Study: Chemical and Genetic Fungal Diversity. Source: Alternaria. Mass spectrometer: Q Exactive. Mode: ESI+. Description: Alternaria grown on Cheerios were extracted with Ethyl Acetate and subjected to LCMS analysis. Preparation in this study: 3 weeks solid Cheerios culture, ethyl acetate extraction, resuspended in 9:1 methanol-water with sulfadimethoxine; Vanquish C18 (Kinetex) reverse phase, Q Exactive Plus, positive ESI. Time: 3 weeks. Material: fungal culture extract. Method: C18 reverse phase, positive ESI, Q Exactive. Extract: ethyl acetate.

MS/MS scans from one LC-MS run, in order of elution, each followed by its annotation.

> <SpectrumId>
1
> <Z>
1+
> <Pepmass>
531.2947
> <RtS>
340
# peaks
- 67.0543/0.13 "C5H7+"
- 85.0647/0.05 "C5H9O+"
- 95.0491/0.50 "C6H7O+"
- 95.0854/0.06 "C7H11+"
- 113.0596/0.13 "C6H9O2+"
- 147.1166/0.12 "C11H15+"
- 175.1115/0.08 "C12H15O+"
- 267.1741/0.54 "C19H23O+"
- 268.1776/0.05
- 285.1846/1.00 "C19H25O2+"
- 286.1880/0.09
- 409.2731/0.73 "C27H37O3+"
- 410.2764/0.11
- 513.2838/0.18 "C30H41O7+ (H2O lost)"
ID: Tentative composition C30H43O8+. (p = 0.84)

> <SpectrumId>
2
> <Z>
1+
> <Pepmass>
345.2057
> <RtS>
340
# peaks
- 95.0491/0.54 "C6H7O+"
- 107.0854/0.36 "C8H11+"
- 109.1012/0.44 "C8H13+"
- 123.0440/1.00 "C7H7O2+"
- 135.0804/0.37 "C9H11O+"
- 141.0545/0.53 "C7H9O3+"
- 145.1011/0.73 "C11H13+"
- 147.1167/0.72 "C11H15+"
- 159.1168/0.41 "C12H15+"
- 163.0752/0.44 "C10H11O2+"
- 187.1481/0.42 "C14H19+"
- 287.1639/0.42 "C18H23O3+ (C3H6O lost)"
- 327.1950/0.73 "C21H27O3+ (H2O lost)"
- 345.2058/0.67 "precursor"
ID: Composition C21H29O4+; not identified further. (p = 1.00)

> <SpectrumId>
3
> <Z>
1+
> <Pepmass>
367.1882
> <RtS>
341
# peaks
- 71.0856/0.03 "C5H11+"
- 81.0699/0.03 "C6H9+"
- 95.0856/0.03 "C7H11+"
- 99.0804/0.02 "C6H11O+"
- 107.0855/0.02 "C8H11+"
- 109.1011/0.03 "C8H13+"
- 119.0854/0.02 "C9H11+"
- 121.1011/0.02 "C9H13+"
- 123.0440/0.08 "C7H7O2+"
- 163.0365/0.21 "C7H8NaO3+"
- 165.0909/0.02 "C10H13O2+"
- 227.1406/0.26 "C14H20NaO+"
- 293.2108/0.06
- 367.1879/1.00 "precursor"
ID: C21H28NaO4+; most likely C21H28O4 as [M+Na]+. No structure assigned. (p = 0.94)

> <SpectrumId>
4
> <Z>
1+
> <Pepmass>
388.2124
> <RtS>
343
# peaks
- 81.0699/0.25 "C6H9+"
- 126.0548/0.25 "C6H8NO2+"
- 138.0548/0.27 "C7H8NO2+"
- 144.0655/0.31 "C6H10NO3+"
- 152.0707/0.45 "C8H10NO2+"
- 159.1167/0.28 "C12H15+"
- 173.1325/0.66 "C13H17+"
- 180.0655/0.47 "C9H10NO3+"
- 199.1481/0.73 "C15H19+"
- 298.1800/0.40 "C19H24NO2+ (C3H6O3 lost)"
- 324.1951/0.39 "C21H26NO2+ (CH2O2 + H2O lost)"
- 342.2058/1.00 "C21H28NO3+ (CH2O2 lost)"
- 370.2004/0.27 "C22H28NO4+ (H2O lost)"
- 388.2122/0.42 "precursor"
ID: Composition C22H30NO5+; not identified further. (p = 0.99)

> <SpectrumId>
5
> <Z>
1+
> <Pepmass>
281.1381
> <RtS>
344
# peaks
- 57.0338/0.10 "C3H5O+"
- 61.0286/0.08 "C2H5O2+"
- 69.0336/0.38 "C4H5O+"
- 70.0652/0.13
- 81.0335/0.06 "C5H5O+"
- 83.0491/0.12 "C5H7O+"
- 85.0284/0.11 "C4H5O2+"
- 91.0389/0.08 "C3H7O3+"
- 107.0855/0.42 "C8H11+"
- 111.0440/0.09 "C6H7O2+"
- 119.0855/0.09 "C9H11+"
- 129.0545/0.10 "C6H9O3+"
- 135.0804/1.00 "C9H11O+"
- 147.0651/0.09 "C6H11O4+"
ID: Ion C15H21O5+; neutral C15H20O5, RDBE 6; structure open.

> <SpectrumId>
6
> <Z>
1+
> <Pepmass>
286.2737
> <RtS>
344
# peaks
- 86.0600/0.07 "C4H8NO+"
- 100.0756/0.12 "C5H10NO+"
- 113.0596/0.18 "C6H9O2+"
- 118.0862/0.02
- 268.2633/1.00 "C17H34NO+ (H2O lost)"
- 269.2667/0.10
- 286.2738/0.50 "precursor"
ID: C17H36NO2+; most likely C17H35NO2 as [M+H]+. No structure assigned. (p = 0.93)

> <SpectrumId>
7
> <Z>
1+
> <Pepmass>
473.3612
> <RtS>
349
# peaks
- 95.0855/0.58 "C7H11+"
- 107.0854/0.49 "C8H11+"
- 109.1012/0.58 "C8H13+"
- 119.0855/0.37 "C9H11+"
- 121.1011/0.69 "C9H13+"
- 133.1010/0.46 "C10H13+"
- 135.1167/0.39 "C10H15+"
- 143.1066/0.41 "C8H15O2+"
- 147.1169/0.37 "C11H15+"
- 159.1166/0.43 "C12H15+"
- 245.1898/1.00 "C17H25O+"
- 257.1897/0.58 "C18H25O+"
- 271.2055/0.46 "C19H27O+"
- 455.3567/0.41
ID: Composition C30H49O4+; not identified further. (p = 1.00)

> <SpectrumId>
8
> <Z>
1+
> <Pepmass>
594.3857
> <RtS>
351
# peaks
- 58.0654/0.32 "C3H8N+"
- 86.0600/0.13 "C4H8NO+"
- 100.1120/0.30 "C6H14N+"
- 114.0549/0.49 "C5H8NO2+"
- 143.0814/0.24
- 194.1174/1.00 "C11H16NO2+"
- 257.1494/0.23
- 326.2072/0.24
- 354.2014/0.13
- 439.2906/0.67 "C22H39N4O5+"
- 453.3062/0.17 "C23H41N4O5+"
- 467.2856/0.47 "C23H39N4O6+"
- 481.3008/0.14 "C24H41N4O6+"
- 594.3853/0.45 "precursor"
ID: Level 3: related to the [M+H]+ ion of destruxin B2, CC(C)CC1OC(=O)CCNC(=O)C(C)N(C)C(=O)C(C(C)C)N(C)C(=O)C(C(C)C)NC(=O)C2CCCN2C1=O, with +CH2 (+14.0157 Da). Likely C30H51N5O7, observed as [M+H]+. The formula is firmer than the structure.
